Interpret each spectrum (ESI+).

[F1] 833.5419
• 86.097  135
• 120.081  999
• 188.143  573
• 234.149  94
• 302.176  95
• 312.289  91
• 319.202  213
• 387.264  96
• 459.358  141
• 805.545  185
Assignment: C48H73N4O8+; most likely C48H72N4O8 as [M+H]+. No structure assigned. Likely class: Peptidomimetics. Elutes at 9.4 min.
Peak formulas, by exact mass: m/z 805.545 C47H73N4O7+ (loss of CO) | m/z 459.358 C28H47N2O3+ | m/z 387.264 C23H35N2O3+ | m/z 319.202 C18H27N2O3+ | m/z 312.289 C19H38NO2+ | m/z 302.176 C18H24NO3+ | m/z 234.149 C14H20NO2+ | m/z 188.143 C13H18N+ | m/z 120.081 C8H10N+ | m/z 86.097 C5H12N+

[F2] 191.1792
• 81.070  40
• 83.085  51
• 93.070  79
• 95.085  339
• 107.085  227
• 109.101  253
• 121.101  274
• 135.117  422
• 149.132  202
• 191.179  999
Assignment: The ion is C14H23+. Elutes at 8.9 min.
Peak formulas, by exact mass: m/z 191.179 precursor | m/z 149.132 C11H17+ (loss of C3H6) | m/z 135.117 C10H15+ (loss of C4H8) | m/z 121.101 C9H13+ (loss of C5H10) | m/z 109.101 C8H13+ (loss of C6H10) | m/z 107.085 C8H11+ (loss of C6H12) | m/z 95.085 C7H11+ (loss of C7H12) | m/z 93.070 C7H9+ (loss of C7H14) | m/z 83.085 C6H11+ (loss of C8H12) | m/z 81.070 C6H9+ (loss of C8H14)

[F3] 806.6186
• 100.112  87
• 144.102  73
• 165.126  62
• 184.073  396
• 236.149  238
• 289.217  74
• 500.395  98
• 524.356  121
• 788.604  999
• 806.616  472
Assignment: No confident match or formula. Elutes at 9.1 min.

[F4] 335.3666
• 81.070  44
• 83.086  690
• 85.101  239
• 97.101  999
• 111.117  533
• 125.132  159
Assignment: Best ion formula, uncertain: C24H47+. Elutes at 9.2 min.
Peak formulas, by exact mass: m/z 125.132 C9H17+ | m/z 111.117 C8H15+ | m/z 97.101 C7H13+ | m/z 85.101 C6H13+ | m/z 83.086 C6H11+ | m/z 81.070 C6H9+

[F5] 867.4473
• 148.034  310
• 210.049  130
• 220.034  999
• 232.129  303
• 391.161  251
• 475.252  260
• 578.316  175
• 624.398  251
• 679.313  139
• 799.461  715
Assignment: No confident match or formula. Elutes at 7.8 min.

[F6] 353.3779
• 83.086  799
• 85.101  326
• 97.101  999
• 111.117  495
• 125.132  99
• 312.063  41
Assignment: The ion is C24H49O+. Likely class: Fatty Acyls. Elutes at 8.3 min.
Peak formulas, by exact mass: m/z 125.132 C9H17+ | m/z 111.117 C8H15+ | m/z 97.101 C7H13+ | m/z 85.101 C6H13+ | m/z 83.086 C6H11+

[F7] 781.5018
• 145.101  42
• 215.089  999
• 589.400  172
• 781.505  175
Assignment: C48H70NaO7+; most likely C48H70O7 as [M+Na]+. No structure assigned. Likely class: Prenol lipids. Elutes at 8.1 min.
Structure candidates for C48H70O7 [M+Na]+, most likely first: Myxol 2'-(2,4-di-O-methyl-fucoside), COC1C(C)OC(OC(C=CC(C)=CC=CC(C)=CC=CC(C)=CC=CC=C(C)C=CC=C(C)C=CC2=C(C)CC(O)CC2(C)C)C(C)(C)O)C(OC)C1O (43%) | not listed (57%)
Peak formulas, by exact mass: m/z 781.505 precursor | m/z 589.400 C40H54NaO2+ (loss of C8H16O5) | m/z 215.089 C8H16NaO5+ | m/z 145.101 C11H13+

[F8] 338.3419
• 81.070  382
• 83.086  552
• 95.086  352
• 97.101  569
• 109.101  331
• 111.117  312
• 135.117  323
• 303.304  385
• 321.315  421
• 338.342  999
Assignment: C22H44NO+; most likely C22H43NO as [M+H]+. No structure assigned. Likely class: Fatty Acyls. Elutes at 9.1 min.
Peak formulas, by exact mass: m/z 338.342 precursor | m/z 321.315 C22H41O+ (loss of NH3) | m/z 303.304 C22H39+ (loss of H2O + NH3) | m/z 135.117 C10H15+ | m/z 111.117 C8H15+ | m/z 109.101 C8H13+ | m/z 97.101 C7H13+ | m/z 95.086 C7H11+ | m/z 83.086 C6H11+ | m/z 81.070 C6H9+

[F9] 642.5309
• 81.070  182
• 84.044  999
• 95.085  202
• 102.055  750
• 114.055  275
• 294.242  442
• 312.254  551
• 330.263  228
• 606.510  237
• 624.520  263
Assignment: The ion is C37H72NO7+. Elutes at 9.8 min.
Peak formulas, by exact mass: m/z 624.520 C37H70NO6+ (loss of H2O) | m/z 606.510 C37H68NO5+ (loss of 2 H2O) | m/z 330.263 C18H36NO4+ | m/z 312.254 C18H34NO3+ | m/z 294.242 C18H32NO2+ | m/z 114.055 C5H8NO2+ | m/z 102.055 C4H8NO2+ | m/z 95.085 C7H11+ | m/z 84.044 C4H6NO+ | m/z 81.070 C6H9+

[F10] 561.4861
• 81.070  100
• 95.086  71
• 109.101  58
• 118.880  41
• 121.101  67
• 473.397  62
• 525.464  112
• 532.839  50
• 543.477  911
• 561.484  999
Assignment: The ion is C36H65O4+. Likely class: Fatty Acyls. Elutes at 11.2 min.
Peak formulas, by exact mass: m/z 561.484 precursor | m/z 543.477 C36H63O3+ (loss of H2O) | m/z 525.464 C36H61O2+ (loss of 2 H2O) | m/z 473.397 C31H53O3+ (loss of C5H12O) | m/z 121.101 C9H13+ | m/z 109.101 C8H13+ | m/z 95.086 C7H11+ | m/z 81.070 C6H9+

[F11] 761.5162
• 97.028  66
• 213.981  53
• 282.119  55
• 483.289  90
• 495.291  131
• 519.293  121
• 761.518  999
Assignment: Unknown. Elutes at 10.3 min.

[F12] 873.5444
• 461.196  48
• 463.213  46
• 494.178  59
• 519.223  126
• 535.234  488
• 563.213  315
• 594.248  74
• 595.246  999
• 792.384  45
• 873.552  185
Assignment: Unassigned. Elutes at 9.6 min.

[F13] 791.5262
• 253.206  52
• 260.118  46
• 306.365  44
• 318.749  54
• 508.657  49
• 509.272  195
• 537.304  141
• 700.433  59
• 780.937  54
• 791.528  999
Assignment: Unknown. Elutes at 10.9 min.

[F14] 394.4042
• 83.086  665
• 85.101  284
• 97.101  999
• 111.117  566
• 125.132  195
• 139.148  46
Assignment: The ion is C26H52NO+. Elutes at 9.2 min.
Peak formulas, by exact mass: m/z 139.148 C10H19+ | m/z 125.132 C9H17+ | m/z 111.117 C8H15+ | m/z 97.101 C7H13+ | m/z 85.101 C6H13+ | m/z 83.086 C6H11+

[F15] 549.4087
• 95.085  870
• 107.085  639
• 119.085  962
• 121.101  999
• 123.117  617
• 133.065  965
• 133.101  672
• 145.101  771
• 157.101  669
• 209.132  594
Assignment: Best ion formula, uncertain: C40H53O+. Elutes at 9.7 min.
Peak formulas, by exact mass: m/z 209.132 C16H17+ | m/z 157.101 C12H13+ | m/z 145.101 C11H13+ | m/z 133.101 C10H13+ | m/z 133.065 C9H9O+ | m/z 123.117 C9H15+ | m/z 121.101 C9H13+ | m/z 119.085 C9H11+ | m/z 107.085 C8H11+ | m/z 95.085 C7H11+

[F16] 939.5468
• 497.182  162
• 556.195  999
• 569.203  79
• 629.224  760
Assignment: Not annotated. Elutes at 9.5 min.

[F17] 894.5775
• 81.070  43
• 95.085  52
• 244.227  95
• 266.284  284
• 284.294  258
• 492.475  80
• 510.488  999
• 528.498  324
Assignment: No confident match or formula. Elutes at 8.3 min.

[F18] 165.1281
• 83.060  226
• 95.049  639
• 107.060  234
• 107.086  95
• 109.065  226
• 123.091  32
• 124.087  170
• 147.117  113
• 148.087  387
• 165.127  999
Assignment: The ion is C11H17O+. Elutes at 10.4 min.
Peak formulas, by exact mass: m/z 165.127 precursor | m/z 147.117 C11H15+ (loss of H2O) | m/z 109.065 C7H9O+ (loss of C4H8) | m/z 107.086 C8H11+ (loss of C3H6O) | m/z 95.049 C6H7O+ (loss of C5H10)

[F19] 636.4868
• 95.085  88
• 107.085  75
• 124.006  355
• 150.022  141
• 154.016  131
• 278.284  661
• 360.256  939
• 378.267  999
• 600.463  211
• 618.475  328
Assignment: C34H70NO7S+; most likely C34H69NO7S as [M+H]+. No structure assigned. Elutes at 9.8 min.
Peak formulas, by exact mass: m/z 618.475 C34H68NO6S+ (loss of H2O) | m/z 600.463 C34H66NO5S+ (loss of 2 H2O) | m/z 378.267 C19H40NO4S+ | m/z 360.256 C19H38NO3S+ | m/z 278.284 C19H36N+ | m/z 154.016 C3H8NO4S+ | m/z 150.022 C4H8NO3S+ | m/z 124.006 C2H6NO3S+ | m/z 107.085 C8H11+ | m/z 95.085 C7H11+

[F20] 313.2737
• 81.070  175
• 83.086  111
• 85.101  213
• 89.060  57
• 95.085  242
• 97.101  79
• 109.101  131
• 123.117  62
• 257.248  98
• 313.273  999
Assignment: The ion is C19H37O3+. Likely class: Glycerolipids. Elutes at 8.5 min.
Peak formulas, by exact mass: m/z 313.273 precursor | m/z 257.248 C16H33O2+ (loss of C3H4O) | m/z 123.117 C9H15+ (loss of C10H22O3) | m/z 109.101 C8H13+ | m/z 97.101 C7H13+ | m/z 95.085 C7H11+ | m/z 85.101 C6H13+ | m/z 83.086 C6H11+ | m/z 81.070 C6H9+

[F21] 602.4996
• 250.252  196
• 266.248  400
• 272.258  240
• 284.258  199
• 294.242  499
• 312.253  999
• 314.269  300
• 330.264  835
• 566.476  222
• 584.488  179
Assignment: C34H68NO7+ fits the precursor and fragments; [M+H]+ of C34H67NO7. Structure not assigned. Elutes at 9.9 min.
Peak formulas, by exact mass: m/z 584.488 C34H66NO6+ (loss of H2O) | m/z 566.476 C34H64NO5+ (loss of 2 H2O) | m/z 330.264 C18H36NO4+ | m/z 314.269 C18H36NO3+ | m/z 312.253 C18H34NO3+ | m/z 294.242 C18H32NO2+ | m/z 284.258 C17H34NO2+ | m/z 272.258 C16H34NO2+ | m/z 266.248 C17H32NO+ | m/z 250.252 C17H32N+

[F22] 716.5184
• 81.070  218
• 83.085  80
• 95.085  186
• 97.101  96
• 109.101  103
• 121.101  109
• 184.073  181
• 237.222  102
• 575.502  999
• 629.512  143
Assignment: The ion is C39H75NO8P+. Likely class: Glycerophospholipids. Elutes at 9.4 min.
Peak formulas, by exact mass: m/z 575.502 C37H67O4+ (loss of C2H8NO4P) | m/z 237.222 C16H29O+ | m/z 184.073 C5H15NO4P+ | m/z 121.101 C9H13+ | m/z 109.101 C8H13+ | m/z 97.101 C7H13+ | m/z 95.085 C7H11+ | m/z 83.085 C6H11+ | m/z 81.070 C6H9+

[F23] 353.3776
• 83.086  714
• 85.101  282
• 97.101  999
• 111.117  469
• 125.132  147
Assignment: The ion is C24H49O+. Likely class: Fatty Acyls. Elutes at 9.2 min.
Peak formulas, by exact mass: m/z 125.132 C9H17+ | m/z 111.117 C8H15+ | m/z 97.101 C7H13+ | m/z 85.101 C6H13+ | m/z 83.086 C6H11+

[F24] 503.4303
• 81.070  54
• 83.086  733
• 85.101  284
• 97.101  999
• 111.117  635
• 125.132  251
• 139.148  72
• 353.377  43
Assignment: The ion is C29H59O6+. This ion alone may not settle the call. Elutes at 9.2 min.
Peak formulas, by exact mass: m/z 353.377 C24H49O+ (loss of C5H10O5) | m/z 139.148 C10H19+ | m/z 125.132 C9H17+ | m/z 111.117 C8H15+ | m/z 97.101 C7H13+ | m/z 85.101 C6H13+ | m/z 83.086 C6H11+ | m/z 81.070 C6H9+

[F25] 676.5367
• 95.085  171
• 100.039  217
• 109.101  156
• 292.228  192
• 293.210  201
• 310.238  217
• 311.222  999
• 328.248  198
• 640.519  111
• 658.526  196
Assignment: Best ion formula, uncertain: C37H74NO9+. Elutes at 8.7 min.
Peak formulas, by exact mass: m/z 658.526 C37H72NO8+ (loss of H2O) | m/z 328.248 C18H34NO4+ | m/z 311.222 C18H31O4+ | m/z 310.238 C18H32NO3+ | m/z 293.210 C18H29O3+ | m/z 292.228 C18H30NO2+ | m/z 109.101 C8H13+ | m/z 100.039 C4H6NO2+ | m/z 95.085 C7H11+

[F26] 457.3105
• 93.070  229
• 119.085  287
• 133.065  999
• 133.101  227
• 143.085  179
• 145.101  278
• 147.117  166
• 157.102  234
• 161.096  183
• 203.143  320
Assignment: C32H41O2+; most likely C32H40O2 as [M+H]+. No structure assigned. Likely class: Prenol lipids. Elutes at 8.2 min.
Structure candidates for C32H40O2 [M+H]+, most likely first: CC(C=CC=C(C)C=CC=O)=CC=CC=C(C)C=CC=C(C)C=CC1=C(C)C(=O)CCC1(C)C (in silico) (21%) | not listed (79%)
Peak formulas, by exact mass: m/z 203.143 C14H19O+ | m/z 161.096 C11H13O+ | m/z 157.102 C12H13+ | m/z 147.117 C11H15+ | m/z 145.101 C11H13+ | m/z 143.085 C11H11+ | m/z 133.101 C10H13+ | m/z 133.065 C9H9O+ | m/z 119.085 C9H11+ | m/z 93.070 C7H9+

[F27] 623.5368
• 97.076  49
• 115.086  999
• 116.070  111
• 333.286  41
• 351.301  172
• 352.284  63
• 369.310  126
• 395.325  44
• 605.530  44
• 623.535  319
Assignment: C37H71N2O5+; most likely C37H70N2O5 as [M+H]+. No structure assigned. Likely class: Carboxylic acids and derivatives. Elutes at 9.5 min.
Structure candidates for C37H70N2O5 [M+H]+, most likely first: CCCCCCC=CCCCCCCCC(=O)OC(CCCCCCCC)CCCCCCC(=O)NC(CCCN)C(=O)O (30%) | CCCCCCC=CCCCCCCCC(=O)OC(CCCCCCC)CCCCCCCC(=O)NC(CCCN)C(=O)O (in silico) (6%) | CCCCCCC=CCCCCCCCC(=O)OC(CCCCCCCCCCCCC)CC(=O)NC(CCCN)C(=O)O (in silico) (5%) | not listed (59%)
Peak formulas, by exact mass: m/z 623.535 precursor | m/z 395.325 C23H43N2O3+ | m/z 369.310 C21H41N2O3+ | m/z 352.284 C21H38NO3+ | m/z 351.301 C21H39N2O2+ | m/z 116.070 C5H10NO2+ | m/z 115.086 C5H11N2O+ | m/z 97.076 C5H9N2+

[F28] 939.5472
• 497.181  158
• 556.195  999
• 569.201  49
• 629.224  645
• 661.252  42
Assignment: Unknown. Elutes at 9.6 min.

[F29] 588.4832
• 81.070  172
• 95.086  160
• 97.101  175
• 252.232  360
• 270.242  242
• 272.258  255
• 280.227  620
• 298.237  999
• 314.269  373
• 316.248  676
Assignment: C33H66NO7+; most likely C33H65NO7 as [M+H]+. No structure assigned. Elutes at 9.7 min.
Peak formulas, by exact mass: m/z 316.248 C17H34NO4+ | m/z 314.269 C18H36NO3+ | m/z 298.237 C17H32NO3+ | m/z 280.227 C17H30NO2+ | m/z 272.258 C16H34NO2+ | m/z 270.242 C16H32NO2+ | m/z 252.232 C16H30NO+ | m/z 97.101 C7H13+ | m/z 95.086 C7H11+ | m/z 81.070 C6H9+

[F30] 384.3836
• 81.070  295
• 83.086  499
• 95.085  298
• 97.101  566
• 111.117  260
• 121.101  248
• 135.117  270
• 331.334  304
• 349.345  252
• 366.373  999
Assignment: The ion is C24H50NO2+. Likely class: Fatty Acyls. Elutes at 9.8 min.
Peak formulas, by exact mass: m/z 366.373 C24H48NO+ (loss of H2O) | m/z 349.345 C24H45O+ (loss of H2O + NH3) | m/z 135.117 C10H15+ | m/z 121.101 C9H13+ | m/z 111.117 C8H15+ | m/z 97.101 C7H13+ | m/z 95.085 C7H11+ | m/z 83.086 C6H11+ | m/z 81.070 C6H9+

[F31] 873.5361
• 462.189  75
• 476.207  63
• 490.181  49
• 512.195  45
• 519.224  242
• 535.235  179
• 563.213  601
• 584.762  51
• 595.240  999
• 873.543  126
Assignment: No confident match or formula. Elutes at 9.5 min.

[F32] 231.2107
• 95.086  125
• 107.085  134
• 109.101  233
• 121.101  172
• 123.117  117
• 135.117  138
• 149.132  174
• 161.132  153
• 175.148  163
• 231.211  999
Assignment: The ion is C17H27+. Elutes at 8.9 min.
Peak formulas, by exact mass: m/z 231.211 precursor | m/z 175.148 C13H19+ (loss of C4H8) | m/z 161.132 C12H17+ (loss of C5H10) | m/z 149.132 C11H17+ (loss of C6H10) | m/z 135.117 C10H15+ (loss of C7H12) | m/z 123.117 C9H15+ (loss of C8H12) | m/z 121.101 C9H13+ (loss of C8H14) | m/z 109.101 C8H13+ (loss of C9H14) | m/z 107.085 C8H11+ (loss of C9H16) | m/z 95.086 C7H11+ (loss of C10H16)

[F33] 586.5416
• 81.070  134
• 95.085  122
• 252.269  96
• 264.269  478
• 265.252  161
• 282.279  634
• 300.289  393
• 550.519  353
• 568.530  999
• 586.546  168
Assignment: [M+H]+ of Cer 35:0;O4, C35H71NO5. Elutes at 10.2 min.
Peak formulas, by exact mass: m/z 586.546 precursor | m/z 568.530 C35H70NO4+ (loss of H2O) | m/z 550.519 C35H68NO3+ (loss of 2 H2O) | m/z 300.289 C18H38NO2+ | m/z 282.279 C18H36NO+ | m/z 265.252 C18H33O+ | m/z 264.269 C18H34N+ | m/z 252.269 C17H34N+ | m/z 95.085 C7H11+ | m/z 81.070 C6H9+

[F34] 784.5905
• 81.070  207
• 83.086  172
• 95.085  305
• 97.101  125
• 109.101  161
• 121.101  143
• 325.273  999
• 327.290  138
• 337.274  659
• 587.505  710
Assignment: Formula only (level 4): ion C44H82NO10+; adduct uncertain. Elutes at 10.9 min.
Peak formulas, by exact mass: m/z 337.274 C21H37O3+ | m/z 327.290 C20H39O3+ | m/z 325.273 C20H37O3+ | m/z 121.101 C9H13+ | m/z 109.101 C8H13+ | m/z 97.101 C7H13+ | m/z 95.085 C7H11+ | m/z 83.086 C6H11+ | m/z 81.070 C6H9+

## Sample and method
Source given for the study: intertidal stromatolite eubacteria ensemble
Instrument: Q Exactive
Preparation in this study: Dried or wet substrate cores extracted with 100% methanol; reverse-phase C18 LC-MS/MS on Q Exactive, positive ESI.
This injection: core depth: bottom; extract: methanol (100%); time: day 2; method: C18 reverse phase, positive ESI, Q Exactive; material: stromatolite substrate core; setting: Inflow of pool
Study: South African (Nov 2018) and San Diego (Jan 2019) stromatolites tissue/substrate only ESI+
